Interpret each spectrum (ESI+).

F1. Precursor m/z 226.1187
55.0547 40
56.0503 122 C3H6N+
81.0450 51 C4H5N2+
83.0611 365 C4H7N2+
96.0687 92
97.0766 79 C5H9N2+
107.0608 63 C6H7N2+
112.0398 112 C5H6NO2+
124.0872 999 C6H10N3+
125.0710 57 C6H9N2O+
135.0554 39
140.0342 40 C6H6NO3+ (C4H10N2 lost)
166.0977 75 C8H12N3O+ (C2H4O2 lost)
184.1084 80 C8H14N3O2+ (C2H2O lost)
-> C10H16N3O3+; most likely C10H15N3O3 as [M+H]+. No structure assigned. Likely class: Carboxylic acids and derivatives. It comes off at 74 s.
Chance of each structure for C10H15N3O3 [M+H]+: methyl (2S)-2-acetamido-3-(3-methylimidazol-4-yl)propanoate, COC(=O)C(Cc1cncn1C)NC(C)=O (in silico) (0.20); methyl (2S)-2-acetamido-3-(1-methylimidazol-4-yl)propanoate, COC(=O)C(Cc1cn(C)cn1)NC(C)=O (in silico) (0.04); not listed (0.76)

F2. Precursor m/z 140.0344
53.0031 44 C3HO+ (C3H5NO2 lost)
68.0138 31
76.0189 62
94.0293 94 C5H4NO+ (CH2O2 lost)
112.0397 999 C5H6NO2+ (CO lost)
113.0431 123
140.0343 164 C6H6NO3+ (precursor)
-> C6H6NO3+; most likely C6H5NO3 as [M+H]+. No structure assigned. It comes off at 74 s.
Chance of each structure for C6H5NO3 [M+H]+: 5-Hydroxypicolinic acid, O=C(O)c1ccc(O)cn1 (0.47); (5-hydroxy-2-pyridinyl) formate, O=COc1ccc(O)cn1 (0.05); not listed (0.48)

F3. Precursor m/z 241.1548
55.0547 48 C4H7+
58.0660 999 C3H8N+
59.0689 54
70.0658 239 C4H8N+
84.0814 372 C5H10N+
85.0844 40
97.0083 70
128.1072 47 C7H14NO+
196.0972 115 C10H14NO3+ (C2H7N lost)
241.1547 800 C12H21N2O3+ (precursor)
-> Ion formula C12H21N2O3+; adduct and structure open. Likely class: Carboxylic acids and derivatives. It comes off at 75 s.
Chance of each structure: N,N-dimethyl-prolyl-proline, C[N+]1(C)CCCC1C(=O)N1CCCC1C(=O)O as [M]+ (0.30); CN(C)CCC=CC(=O)N1CCCC1C(=O)O as [M+H]+ (in silico) (0.03); not listed (0.67)

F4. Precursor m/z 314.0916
69.0343 43 C4H5O+
92.0250 31
94.0407 36
96.0450 42
97.0290 293 C5H5O2+
119.0356 166 C5H3N4+
136.0620 999 C5H6N5+
137.0460 112
152.0345 55
164.0569 38 C6H6N5O+
-> [M+H]+ of C11H15N5O4S. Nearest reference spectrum 5'-Deoxy-5'-(methylsulfinyl)adenosine, C1(CS(C)=O)OC(n2cnc3c(N)ncnc32)C(O)C1O; the fit is partial, so an isomer is as likely. Compound class: Nucleosides, nucleotides, and analogues > 5'-deoxyribonucleosides. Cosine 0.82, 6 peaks. It comes off at 74 s.

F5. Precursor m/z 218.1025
55.9352 57
67.0550 165 C5H7+
68.0502 999 C4H6N+
69.0342 107 C4H5O+
69.0707 164 C5H9+
70.0659 298 C4H8N+
74.0244 70 C2H4NO2+
86.0970 302 C5H12N+
94.0657 94 C6H8N+
95.0497 95 C6H7O+
101.0602 118 C5H9O2+
112.0761 352 C6H10NO+
114.0553 253 C5H8NO2+
172.0969 373 C8H14NO3+ (CH2O2 lost)
-> C9H16NO5+; most likely C9H15NO5 as [M+H]+. No structure assigned. Likely class: Carboxylic acids and derivatives. It comes off at 74 s.

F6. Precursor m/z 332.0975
53.0391 30
67.0184 50 C4H3O+
68.0502 287 C4H6N+
70.0660 155 C4H8N+
71.0499 108 C4H7O+
80.0497 84 C5H6N+
81.0337 35
96.0449 999 C5H6NO+
124.0397 285 C6H6NO2+
152.0343 879 C7H6NO3+
153.0184 33
170.0449 654 C7H8NO4+
-> C13H18NO9+; most likely C13H17NO9 as [M+H]+. No structure assigned. It comes off at 72 s.

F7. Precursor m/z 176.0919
59.0500 999 C3H7O+
60.0533 65
69.0342 67 C4H5O+
70.0659 139 C4H8N+
97.0081 123
98.0606 208 C5H8NO+ (C2H6O3 lost)
101.0602 501 C5H9O2+ (C2H5NO2 lost)
102.0635 59
125.0028 35
-> C7H14NO4+; most likely C7H13NO4 as [M+H]+. No structure assigned. It comes off at 74 s.
Chance of each structure for C7H13NO4 [M+H]+: 2-[(4-methoxy-4-oxobutyl)amino]acetic acid, COC(=O)CCCNCC(=O)O (0.45); not listed (0.55)

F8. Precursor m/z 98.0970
53.0027 122
53.0391 63 C4H5+ (C2H7N lost)
55.0546 154 C4H7+ (C2H5N lost)
56.9653 64
57.0340 41
57.0707 999 C4H9+ (C2H3N lost)
70.0655 33
71.0495 53
79.0549 207
81.0704 200 C6H9+ (NH3 lost)
-> Ion formula C6H12N+; adduct and structure open. It comes off at 73 s.

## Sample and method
Acquired on: Thermo-Fisher Q-Orbitrap MS/MS
Study design: Non-targeted UHPLC-Q-Exactive screening of pyrrolizidine alkaloids in Chinese medicinal plants. Runs are plant extracts.
Preparation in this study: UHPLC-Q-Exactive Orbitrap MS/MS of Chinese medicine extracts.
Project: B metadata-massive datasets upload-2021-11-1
